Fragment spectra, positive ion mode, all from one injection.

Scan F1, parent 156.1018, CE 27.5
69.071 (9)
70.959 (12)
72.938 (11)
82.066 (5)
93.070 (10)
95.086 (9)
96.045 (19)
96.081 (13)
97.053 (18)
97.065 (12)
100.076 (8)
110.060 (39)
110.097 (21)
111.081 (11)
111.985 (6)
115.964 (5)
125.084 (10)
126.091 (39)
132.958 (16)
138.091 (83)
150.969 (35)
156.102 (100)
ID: C8H14NO2+; most likely C8H13NO2 as [M+H]+. No structure assigned.
Peaks:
- m/z 69.071 C5H9+ loss of C3H5NO2
- m/z 82.066 C5H8N+ loss of C3H6O2
- m/z 93.070 C7H9+ loss of CH5NO2
- m/z 95.086 C7H11+ loss of CH3NO2
- m/z 96.045 C5H6NO+ loss of C3H8O
- m/z 96.081 C6H10N+ loss of C2H4O2
- m/z 97.065 C6H9O+ loss of C2H5NO
- m/z 100.076 C5H10NO+ loss of C3H4O
- m/z 110.060 C6H8NO+ loss of C2H6O
- m/z 110.097 C7H12N+ loss of CH2O2
- m/z 111.081 C7H11O+ loss of CH3NO
- m/z 126.091 C7H12NO+ loss of CH2O
- m/z 138.091 C8H12NO+ loss of H2O
- m/z 156.102 C8H14NO2+ (precursor)

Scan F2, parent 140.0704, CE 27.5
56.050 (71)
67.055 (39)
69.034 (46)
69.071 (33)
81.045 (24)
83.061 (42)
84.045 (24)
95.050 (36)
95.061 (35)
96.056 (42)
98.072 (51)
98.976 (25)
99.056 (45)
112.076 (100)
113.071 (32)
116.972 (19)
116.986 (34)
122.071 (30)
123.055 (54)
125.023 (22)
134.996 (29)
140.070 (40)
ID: Ion formula C7H10NO2+; adduct and structure open.
Peaks:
- m/z 56.050 C3H6N+ loss of C4H4O2
- m/z 67.055 C5H7+ loss of C2H3NO2
- m/z 69.034 C4H5O+ loss of C3H5NO
- m/z 69.071 C5H9+ loss of C2HNO2
- m/z 84.045 C4H6NO+ loss of C3H4O
- m/z 95.050 C6H7O+ loss of CH3NO
- m/z 112.076 C6H10NO+ loss of CO
- m/z 140.070 C7H10NO2+ (precursor)
Possible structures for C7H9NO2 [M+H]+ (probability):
- Rolziracetam, O=C1CCC2CCC(=O)N12: 0.07
- 1-ethenylpiperidine-2,5-dione, C=CN1CC(=O)CCC1=O: 0.04
- not listed: 0.89

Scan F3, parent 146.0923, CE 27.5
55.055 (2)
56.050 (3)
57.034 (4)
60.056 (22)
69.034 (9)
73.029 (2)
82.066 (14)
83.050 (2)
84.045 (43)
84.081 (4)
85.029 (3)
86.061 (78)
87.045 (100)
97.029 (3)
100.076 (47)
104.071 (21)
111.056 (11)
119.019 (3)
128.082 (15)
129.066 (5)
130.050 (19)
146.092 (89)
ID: [M+H]+ of C5H11N3O2. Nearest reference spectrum 4-guanidinobutanoic acid, N(CCCC(=O)O)C(=N)N; the fit is partial, so an isomer is as likely. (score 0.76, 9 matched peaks).
Peaks:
- m/z 69.034 C4H5O+ loss of CH7N3O
- m/z 86.061 C4H8NO+ loss of CH4N2O
- m/z 87.045 C4H7O2+ loss of CH5N3
- m/z 104.071 C4H10NO2+ loss of CH2N2
- m/z 111.056 C5H7N2O+ loss of H2O + NH3
- m/z 128.082 C5H10N3O+ loss of H2O
- m/z 129.066 C5H9N2O2+ loss of NH3
- m/z 146.092 C5H12N3O2+ (precursor)

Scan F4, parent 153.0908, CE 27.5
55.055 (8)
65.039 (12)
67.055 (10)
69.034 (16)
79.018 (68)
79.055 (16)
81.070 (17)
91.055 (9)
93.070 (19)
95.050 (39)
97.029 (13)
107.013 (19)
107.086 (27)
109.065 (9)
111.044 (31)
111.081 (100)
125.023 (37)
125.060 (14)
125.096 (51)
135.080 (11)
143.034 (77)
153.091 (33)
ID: Ion formula C9H13O2+; adduct and structure open.
Peaks:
- m/z 55.055 C4H7+ loss of C5H6O2
- m/z 65.039 C5H5+ loss of C4H8O2
- m/z 67.055 C5H7+ loss of C4H6O2
- m/z 69.034 C4H5O+ loss of C5H8O
- m/z 79.018 C5H3O+ loss of C4H10O
- m/z 79.055 C6H7+ loss of C3H6O2
- m/z 81.070 C6H9+ loss of C3H4O2
- m/z 91.055 C7H7+ loss of C2H6O2
- m/z 93.070 C7H9+ loss of C2H4O2
- m/z 95.050 C6H7O+ loss of C3H6O
- m/z 97.029 C5H5O2+ loss of C4H8
- m/z 107.086 C8H11+ loss of CH2O2
- m/z 109.065 C7H9O+ loss of C2H4O
- m/z 111.044 C6H7O2+ loss of C3H6
- m/z 111.081 C7H11O+ loss of C2H2O
- m/z 125.060 C7H9O2+ loss of C2H4
- m/z 125.096 C8H13O+ loss of CO
- m/z 135.080 C9H11O+ loss of H2O
- m/z 153.091 C9H13O2+ (precursor)

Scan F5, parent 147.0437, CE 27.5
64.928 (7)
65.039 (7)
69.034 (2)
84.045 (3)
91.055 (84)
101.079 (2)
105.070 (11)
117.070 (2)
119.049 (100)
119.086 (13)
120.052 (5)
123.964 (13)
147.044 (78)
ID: Ion formula C9H7O2+; adduct and structure open.
Peaks:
- m/z 65.039 C5H5+ loss of C4H2O2
- m/z 91.055 C7H7+ loss of C2O2
- m/z 119.049 C8H7O+ loss of CO
- m/z 147.044 C9H7O2+ (precursor)

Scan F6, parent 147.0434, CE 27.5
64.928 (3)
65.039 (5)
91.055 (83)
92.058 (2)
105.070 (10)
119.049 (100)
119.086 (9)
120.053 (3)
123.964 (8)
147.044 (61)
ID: Ion formula C9H7O2+; adduct and structure open.
Peaks:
- m/z 65.039 C5H5+ loss of C4H2O2
- m/z 91.055 C7H7+ loss of C2O2
- m/z 119.049 C8H7O+ loss of CO
- m/z 147.044 C9H7O2+ (precursor)

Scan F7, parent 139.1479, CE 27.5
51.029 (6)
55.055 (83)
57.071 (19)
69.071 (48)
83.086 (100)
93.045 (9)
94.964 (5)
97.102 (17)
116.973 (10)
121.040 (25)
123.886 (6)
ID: Ion formula C10H19+; adduct and structure open.
Peaks:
- m/z 55.055 C4H7+ loss of C6H12
- m/z 57.071 C4H9+ loss of C6H10
- m/z 69.071 C5H9+ loss of C5H10
- m/z 83.086 C6H11+ loss of C4H8
- m/z 97.102 C7H13+ loss of C3H6

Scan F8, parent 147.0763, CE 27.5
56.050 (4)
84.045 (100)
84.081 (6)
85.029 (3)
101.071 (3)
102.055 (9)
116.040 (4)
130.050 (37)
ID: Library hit: Glutamine; C5H10N2O3; [M+H]+; N=C(O)CCC(N)C(=O)O. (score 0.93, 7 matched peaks).
Peaks:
- m/z 56.050 C3H6N+ loss of C2H5NO3
- m/z 84.045 C4H6NO+ loss of CH5NO2
- m/z 85.029 C4H5O2+ loss of CH6N2O
- m/z 101.071 C4H9N2O+ loss of CH2O2
- m/z 102.055 C4H8NO2+ loss of CH3NO
- m/z 130.050 C5H8NO3+ loss of NH3

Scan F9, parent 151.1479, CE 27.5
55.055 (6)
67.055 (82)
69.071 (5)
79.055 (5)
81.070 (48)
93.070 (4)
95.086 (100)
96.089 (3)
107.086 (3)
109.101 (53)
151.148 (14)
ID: Ion formula C11H19+; adduct and structure open.
Peaks:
- m/z 55.055 C4H7+ loss of C7H12
- m/z 67.055 C5H7+ loss of C6H12
- m/z 69.071 C5H9+ loss of C6H10
- m/z 79.055 C6H7+ loss of C5H12
- m/z 81.070 C6H9+ loss of C5H10
- m/z 93.070 C7H9+ loss of C4H10
- m/z 95.086 C7H11+ loss of C4H8
- m/z 109.101 C8H13+ loss of C3H6
- m/z 151.148 C11H19+ (precursor)

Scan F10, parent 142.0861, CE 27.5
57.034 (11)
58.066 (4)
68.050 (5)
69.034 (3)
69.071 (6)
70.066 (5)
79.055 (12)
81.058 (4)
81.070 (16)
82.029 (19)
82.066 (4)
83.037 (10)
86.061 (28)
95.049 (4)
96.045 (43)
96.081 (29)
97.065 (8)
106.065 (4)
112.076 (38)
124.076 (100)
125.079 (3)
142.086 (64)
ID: C7H12NO2+; most likely C7H11NO2 as [M+H]+. No structure assigned.
Peaks:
- m/z 57.034 C3H5O+ loss of C4H7NO
- m/z 68.050 C4H6N+ loss of C3H6O2
- m/z 69.071 C5H9+ loss of C2H3NO2
- m/z 70.066 C4H8N+ loss of C3H4O2
- m/z 79.055 C6H7+ loss of CH5NO2
- m/z 81.070 C6H9+ loss of CH3NO2
- m/z 82.029 C4H4NO+ loss of C3H8O
- m/z 86.061 C4H8NO+ loss of C3H4O
- m/z 95.049 C6H7O+ loss of CH5NO
- m/z 96.045 C5H6NO+ loss of C2H6O
- m/z 96.081 C6H10N+ loss of CH2O2
- m/z 97.065 C6H9O+ loss of CH3NO
- m/z 112.076 C6H10NO+ loss of CH2O
- m/z 124.076 C7H10NO+ loss of H2O
- m/z 142.086 C7H12NO2+ (precursor)
Possible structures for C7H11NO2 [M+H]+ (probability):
- CC(CO)C1C=CC(=O)N1 (in silico): 0.07
- 2-(1,3-oxazol-5-yl)butan-1-ol, CCC(CO)c1cnco1: 0.05
- 3-(3-hydroxypropylidene)pyrrolidin-2-one, O=C1NCCC1=CCCO: 0.03
- not listed: 0.85

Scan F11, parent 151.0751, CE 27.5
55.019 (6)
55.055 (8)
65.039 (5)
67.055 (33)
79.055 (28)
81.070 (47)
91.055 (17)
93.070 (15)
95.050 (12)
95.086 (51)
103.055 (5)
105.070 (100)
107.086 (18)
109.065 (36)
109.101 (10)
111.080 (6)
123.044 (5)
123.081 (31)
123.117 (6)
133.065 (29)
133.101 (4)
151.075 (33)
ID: Ion formula C9H11O2+; adduct and structure open.
Peaks:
- m/z 55.019 C3H3O+ loss of C6H8O
- m/z 55.055 C4H7+ loss of C5H4O2
- m/z 65.039 C5H5+ loss of C4H6O2
- m/z 67.055 C5H7+ loss of C4H4O2
- m/z 79.055 C6H7+ loss of C3H4O2
- m/z 81.070 C6H9+ loss of C3H2O2
- m/z 91.055 C7H7+ loss of C2H4O2
- m/z 93.070 C7H9+ loss of C2H2O2
- m/z 95.050 C6H7O+ loss of C3H4O
- m/z 95.086 C7H11+ loss of C2O2
- m/z 103.055 C8H7+ loss of CH4O2
- m/z 105.070 C8H9+ loss of CH2O2
- m/z 107.086 C8H11+ loss of CO2
- m/z 109.065 C7H9O+ loss of C2H2O
- m/z 123.044 C7H7O2+ loss of C2H4
- m/z 123.081 C8H11O+ loss of CO
- m/z 133.065 C9H9O+ loss of H2O
- m/z 151.075 C9H11O2+ (precursor)

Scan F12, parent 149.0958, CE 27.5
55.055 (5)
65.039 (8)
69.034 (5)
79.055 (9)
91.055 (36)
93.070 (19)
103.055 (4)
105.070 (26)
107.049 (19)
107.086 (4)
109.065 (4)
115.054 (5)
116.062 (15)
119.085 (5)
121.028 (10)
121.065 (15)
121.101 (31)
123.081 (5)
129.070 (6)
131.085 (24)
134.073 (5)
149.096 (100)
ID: Ion formula C10H13O+; adduct and structure open.
Peaks:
- m/z 55.055 C4H7+ loss of C6H6O
- m/z 65.039 C5H5+ loss of C5H8O
- m/z 69.034 C4H5O+ loss of C6H8
- m/z 79.055 C6H7+ loss of C4H6O
- m/z 91.055 C7H7+ loss of C3H6O
- m/z 93.070 C7H9+ loss of C3H4O
- m/z 103.055 C8H7+ loss of C2H6O
- m/z 105.070 C8H9+ loss of C2H4O
- m/z 107.049 C7H7O+ loss of C3H6
- m/z 107.086 C8H11+ loss of C2H2O
- m/z 109.065 C7H9O+ loss of C3H4
- m/z 115.054 C9H7+ loss of CH6O
- m/z 116.062 C9H8+•
- m/z 119.085 C9H11+ loss of CH2O
- m/z 121.065 C8H9O+ loss of C2H4
- m/z 121.101 C9H13+ loss of CO
- m/z 123.081 C8H11O+ loss of C2H2
- m/z 131.085 C10H11+ loss of H2O
- m/z 134.073 C9H10O+•
- m/z 149.096 C10H13O+ (precursor)

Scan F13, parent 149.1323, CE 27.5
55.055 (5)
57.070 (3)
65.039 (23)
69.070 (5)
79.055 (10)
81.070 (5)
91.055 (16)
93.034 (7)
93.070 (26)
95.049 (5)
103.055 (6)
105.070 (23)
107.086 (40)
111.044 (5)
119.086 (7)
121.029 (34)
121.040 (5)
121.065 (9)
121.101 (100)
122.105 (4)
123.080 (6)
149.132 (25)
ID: Ion formula C11H17+; adduct and structure open.
Peaks:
- m/z 55.055 C4H7+ loss of C7H10
- m/z 65.039 C5H5+ loss of C6H12
- m/z 69.070 C5H9+ loss of C6H8
- m/z 79.055 C6H7+ loss of C5H10
- m/z 81.070 C6H9+ loss of C5H8
- m/z 91.055 C7H7+ loss of C4H10
- m/z 93.070 C7H9+ loss of C4H8
- m/z 105.070 C8H9+ loss of C3H8
- m/z 107.086 C8H11+ loss of C3H6
- m/z 119.086 C9H11+ loss of C2H6
- m/z 121.101 C9H13+ loss of C2H4
- m/z 149.132 C11H17+ (precursor)

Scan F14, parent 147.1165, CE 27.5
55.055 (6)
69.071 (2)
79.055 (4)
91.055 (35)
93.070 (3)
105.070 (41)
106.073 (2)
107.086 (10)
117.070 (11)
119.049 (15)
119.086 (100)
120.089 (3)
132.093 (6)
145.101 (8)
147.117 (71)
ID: Ion formula C11H15+; adduct and structure open.
Peaks:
- m/z 55.055 C4H7+ loss of C7H8
- m/z 79.055 C6H7+ loss of C5H8
- m/z 91.055 C7H7+ loss of C4H8
- m/z 105.070 C8H9+ loss of C3H6
- m/z 107.086 C8H11+ loss of C3H4
- m/z 117.070 C9H9+ loss of C2H6
- m/z 119.086 C9H11+ loss of C2H4
- m/z 147.117 C11H15+ (precursor)

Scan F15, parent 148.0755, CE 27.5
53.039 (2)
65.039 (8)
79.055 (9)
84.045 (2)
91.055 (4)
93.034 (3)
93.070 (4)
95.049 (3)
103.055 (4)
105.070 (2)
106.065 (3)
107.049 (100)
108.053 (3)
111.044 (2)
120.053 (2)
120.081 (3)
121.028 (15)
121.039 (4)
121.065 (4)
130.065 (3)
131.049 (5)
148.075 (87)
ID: Ion formula C9H10NO+; adduct and structure open.
Peaks:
- m/z 65.039 C5H5+ loss of C4H5NO
- m/z 79.055 C6H7+ loss of C3H3NO
- m/z 91.055 C7H7+ loss of C2H3NO
- m/z 93.070 C7H9+ loss of C2HNO
- m/z 103.055 C8H7+ loss of CH3NO
- m/z 107.049 C7H7O+ loss of C2H3N
- m/z 131.049 C9H7O+ loss of NH3
- m/z 148.075 C9H10NO+ (precursor)

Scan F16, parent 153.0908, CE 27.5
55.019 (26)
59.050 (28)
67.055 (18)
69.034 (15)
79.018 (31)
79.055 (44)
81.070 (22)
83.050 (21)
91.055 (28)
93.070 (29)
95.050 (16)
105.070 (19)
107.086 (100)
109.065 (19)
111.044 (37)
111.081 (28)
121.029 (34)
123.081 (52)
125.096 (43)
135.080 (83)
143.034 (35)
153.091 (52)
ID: Ion formula C9H13O2+; adduct and structure open.
Peaks:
- m/z 55.019 C3H3O+ loss of C6H10O
- m/z 59.050 C3H7O+ loss of C6H6O
- m/z 67.055 C5H7+ loss of C4H6O2
- m/z 69.034 C4H5O+ loss of C5H8O
- m/z 79.018 C5H3O+ loss of C4H10O
- m/z 79.055 C6H7+ loss of C3H6O2
- m/z 81.070 C6H9+ loss of C3H4O2
- m/z 83.050 C5H7O+ loss of C4H6O
- m/z 91.055 C7H7+ loss of C2H6O2
- m/z 93.070 C7H9+ loss of C2H4O2
- m/z 95.050 C6H7O+ loss of C3H6O
- m/z 105.070 C8H9+ loss of CH4O2
- m/z 107.086 C8H11+ loss of CH2O2
- m/z 109.065 C7H9O+ loss of C2H4O
- m/z 111.044 C6H7O2+ loss of C3H6
- m/z 111.081 C7H11O+ loss of C2H2O
- m/z 123.081 C8H11O+ loss of CH2O
- m/z 125.096 C8H13O+ loss of CO
- m/z 135.080 C9H11O+ loss of H2O
- m/z 153.091 C9H13O2+ (precursor)

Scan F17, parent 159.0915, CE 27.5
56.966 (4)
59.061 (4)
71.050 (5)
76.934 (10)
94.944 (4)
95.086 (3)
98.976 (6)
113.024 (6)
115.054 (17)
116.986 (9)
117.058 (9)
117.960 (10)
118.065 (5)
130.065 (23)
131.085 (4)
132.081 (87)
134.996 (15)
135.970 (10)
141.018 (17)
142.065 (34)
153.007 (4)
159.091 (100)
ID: C10H11N2+; most likely C10H10N2 as [M+H]+. No structure assigned.
Peaks:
- m/z 59.061 C2H7N2+ loss of C8H4
- m/z 115.054 C9H7+ loss of CH4N2
- m/z 117.058 C8H7N+•
- m/z 118.065 C8H8N+ loss of C2H3N
- m/z 130.065 C9H8N+ loss of CH3N
- m/z 132.081 C9H10N+ loss of HCN
- m/z 142.065 C10H8N+ loss of NH3
- m/z 159.091 C10H11N2+ (precursor)
Possible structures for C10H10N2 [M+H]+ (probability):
- 1,5-Naphthalenediamine, Nc1cccc2c(N)cccc12: 0.35
- naphthalene-2,7-diamine, Nc1ccc2ccc(N)cc2c1: 0.06
- 5-methyl-1H-1,2-benzodiazepine, CC1=CC=NNc2ccccc21: 0.03
- not listed: 0.56

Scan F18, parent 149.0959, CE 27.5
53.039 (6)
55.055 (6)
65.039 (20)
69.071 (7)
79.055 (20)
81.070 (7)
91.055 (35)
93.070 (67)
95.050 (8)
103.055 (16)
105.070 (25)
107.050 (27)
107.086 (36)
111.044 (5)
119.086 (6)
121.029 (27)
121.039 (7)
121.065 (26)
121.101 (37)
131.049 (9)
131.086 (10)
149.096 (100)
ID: Ion formula C10H13O+; adduct and structure open.
Peaks:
- m/z 53.039 C4H5+ loss of C6H8O
- m/z 55.055 C4H7+ loss of C6H6O
- m/z 65.039 C5H5+ loss of C5H8O
- m/z 69.071 C5H9+ loss of C5H4O
- m/z 79.055 C6H7+ loss of C4H6O
- m/z 81.070 C6H9+ loss of C4H4O
- m/z 91.055 C7H7+ loss of C3H6O
- m/z 93.070 C7H9+ loss of C3H4O
- m/z 95.050 C6H7O+ loss of C4H6
- m/z 103.055 C8H7+ loss of C2H6O
- m/z 105.070 C8H9+ loss of C2H4O
- m/z 107.050 C7H7O+ loss of C3H6
- m/z 107.086 C8H11+ loss of C2H2O
- m/z 119.086 C9H11+ loss of CH2O
- m/z 121.065 C8H9O+ loss of C2H4
- m/z 121.101 C9H13+ loss of CO
- m/z 131.086 C10H11+ loss of H2O
- m/z 149.096 C10H13O+ (precursor)

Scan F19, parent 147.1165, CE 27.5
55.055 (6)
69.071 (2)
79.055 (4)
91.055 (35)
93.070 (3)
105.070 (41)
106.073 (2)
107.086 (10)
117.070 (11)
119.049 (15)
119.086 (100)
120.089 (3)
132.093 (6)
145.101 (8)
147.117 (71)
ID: Ion formula C11H15+; adduct and structure open.
Peaks:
- m/z 55.055 C4H7+ loss of C7H8
- m/z 79.055 C6H7+ loss of C5H8
- m/z 91.055 C7H7+ loss of C4H8
- m/z 105.070 C8H9+ loss of C3H6
- m/z 107.086 C8H11+ loss of C3H4
- m/z 117.070 C9H9+ loss of C2H6
- m/z 119.086 C9H11+ loss of C2H4
- m/z 147.117 C11H15+ (precursor)

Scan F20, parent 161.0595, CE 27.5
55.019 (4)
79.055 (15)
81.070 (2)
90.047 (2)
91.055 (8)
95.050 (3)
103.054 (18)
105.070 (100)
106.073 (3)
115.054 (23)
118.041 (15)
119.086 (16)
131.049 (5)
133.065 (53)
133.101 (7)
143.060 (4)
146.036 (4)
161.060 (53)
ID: Ion formula C10H9O2+; adduct and structure open.
Peaks:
- m/z 55.019 C3H3O+ loss of C7H6O
- m/z 79.055 C6H7+ loss of C4H2O2
- m/z 91.055 C7H7+ loss of C3H2O2
- m/z 103.054 C8H7+ loss of C2H2O2
- m/z 105.070 C8H9+ loss of C2O2
- m/z 115.054 C9H7+ loss of CH2O2
- m/z 118.041 C8H6O+•
- m/z 131.049 C9H7O+ loss of CH2O
- m/z 133.065 C9H9O+ loss of CO
- m/z 161.060 C10H9O2+ (precursor)

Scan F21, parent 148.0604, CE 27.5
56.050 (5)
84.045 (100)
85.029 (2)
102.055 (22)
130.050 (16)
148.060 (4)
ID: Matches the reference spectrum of glutamic acid. Formula C5H9NO4, ion [M+H]+, structure C(N)(CCC(=O)O)C(=O)O. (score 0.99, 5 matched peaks).
Peaks:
- m/z 56.050 C3H6N+ loss of C2H4O4
- m/z 84.045 C4H6NO+ loss of CH2O2 + H2O
- m/z 85.029 C4H5O2+ loss of CH5NO2
- m/z 102.055 C4H8NO2+ loss of CH2O2
- m/z 130.050 C5H8NO3+ loss of H2O
- m/z 148.060 C5H10NO4+ (precursor)

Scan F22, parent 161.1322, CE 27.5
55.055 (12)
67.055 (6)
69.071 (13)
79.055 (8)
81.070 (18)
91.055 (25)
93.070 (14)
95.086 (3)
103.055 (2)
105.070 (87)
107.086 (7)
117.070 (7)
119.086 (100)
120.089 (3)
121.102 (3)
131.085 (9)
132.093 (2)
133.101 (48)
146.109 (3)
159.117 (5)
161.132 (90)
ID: Ion formula C12H17+; adduct and structure open.
Peaks:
- m/z 55.055 C4H7+ loss of C8H10
- m/z 67.055 C5H7+ loss of C7H10
- m/z 69.071 C5H9+ loss of C7H8
- m/z 79.055 C6H7+ loss of C6H10
- m/z 81.070 C6H9+ loss of C6H8
- m/z 91.055 C7H7+ loss of C5H10
- m/z 93.070 C7H9+ loss of C5H8
- m/z 105.070 C8H9+ loss of C4H8
- m/z 107.086 C8H11+ loss of C4H6
- m/z 117.070 C9H9+ loss of C3H8
- m/z 119.086 C9H11+ loss of C3H6
- m/z 131.085 C10H11+ loss of C2H6
- m/z 133.101 C10H13+ loss of C2H4
- m/z 161.132 C12H17+ (precursor)

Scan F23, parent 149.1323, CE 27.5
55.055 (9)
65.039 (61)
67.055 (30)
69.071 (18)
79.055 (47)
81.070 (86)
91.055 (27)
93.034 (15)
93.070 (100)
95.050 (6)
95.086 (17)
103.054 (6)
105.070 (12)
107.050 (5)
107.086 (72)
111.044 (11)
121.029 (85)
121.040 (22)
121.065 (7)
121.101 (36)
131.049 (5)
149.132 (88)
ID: Ion formula C11H17+; adduct and structure open.
Peaks:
- m/z 55.055 C4H7+ loss of C7H10
- m/z 65.039 C5H5+ loss of C6H12
- m/z 67.055 C5H7+ loss of C6H10
- m/z 69.071 C5H9+ loss of C6H8
- m/z 79.055 C6H7+ loss of C5H10
- m/z 81.070 C6H9+ loss of C5H8
- m/z 91.055 C7H7+ loss of C4H10
- m/z 93.070 C7H9+ loss of C4H8
- m/z 95.086 C7H11+ loss of C4H6
- m/z 105.070 C8H9+ loss of C3H8
- m/z 107.086 C8H11+ loss of C3H6
- m/z 121.101 C9H13+ loss of C2H4
- m/z 149.132 C11H17+ (precursor)

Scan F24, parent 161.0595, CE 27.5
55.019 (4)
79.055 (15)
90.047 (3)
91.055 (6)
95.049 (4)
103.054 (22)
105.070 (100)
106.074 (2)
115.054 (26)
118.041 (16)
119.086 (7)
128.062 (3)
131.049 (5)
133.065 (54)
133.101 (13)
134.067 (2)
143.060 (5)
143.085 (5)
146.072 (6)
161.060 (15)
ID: Ion formula C10H9O2+; adduct and structure open.
Peaks:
- m/z 55.019 C3H3O+ loss of C7H6O
- m/z 79.055 C6H7+ loss of C4H2O2
- m/z 91.055 C7H7+ loss of C3H2O2
- m/z 95.049 C6H7O+ loss of C4H2O
- m/z 103.054 C8H7+ loss of C2H2O2
- m/z 105.070 C8H9+ loss of C2O2
- m/z 115.054 C9H7+ loss of CH2O2
- m/z 118.041 C8H6O+•
- m/z 131.049 C9H7O+ loss of CH2O
- m/z 133.065 C9H9O+ loss of CO
- m/z 161.060 C10H9O2+ (precursor)
Possible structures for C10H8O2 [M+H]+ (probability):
- Viburtinal, Cc1cocc2c(C=O)ccc1-2: 0.09
- 3-methyl-1-benzofuran-7-carbaldehyde, Cc1coc2c(C=O)cccc12: 0.04
- not listed: 0.87

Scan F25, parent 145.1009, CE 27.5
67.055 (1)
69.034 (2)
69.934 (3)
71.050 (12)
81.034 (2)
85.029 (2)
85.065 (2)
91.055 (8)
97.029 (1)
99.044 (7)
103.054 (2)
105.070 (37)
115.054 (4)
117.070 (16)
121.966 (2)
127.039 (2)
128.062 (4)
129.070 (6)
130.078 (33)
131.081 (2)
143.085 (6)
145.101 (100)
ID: Ion formula C11H13+; adduct and structure open.
Peaks:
- m/z 91.055 C7H7+ loss of C4H6
- m/z 103.054 C8H7+ loss of C3H6
- m/z 105.070 C8H9+ loss of C3H4
- m/z 115.054 C9H7+ loss of C2H6
- m/z 117.070 C9H9+ loss of C2H4
- m/z 129.070 C10H9+ loss of CH4
- m/z 130.078 C10H10+•
- m/z 145.101 C11H13+ (precursor)

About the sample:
Organism listed for the study: Quercus aliena var. acutiserrata
Acquired on: Q Exactive
Study: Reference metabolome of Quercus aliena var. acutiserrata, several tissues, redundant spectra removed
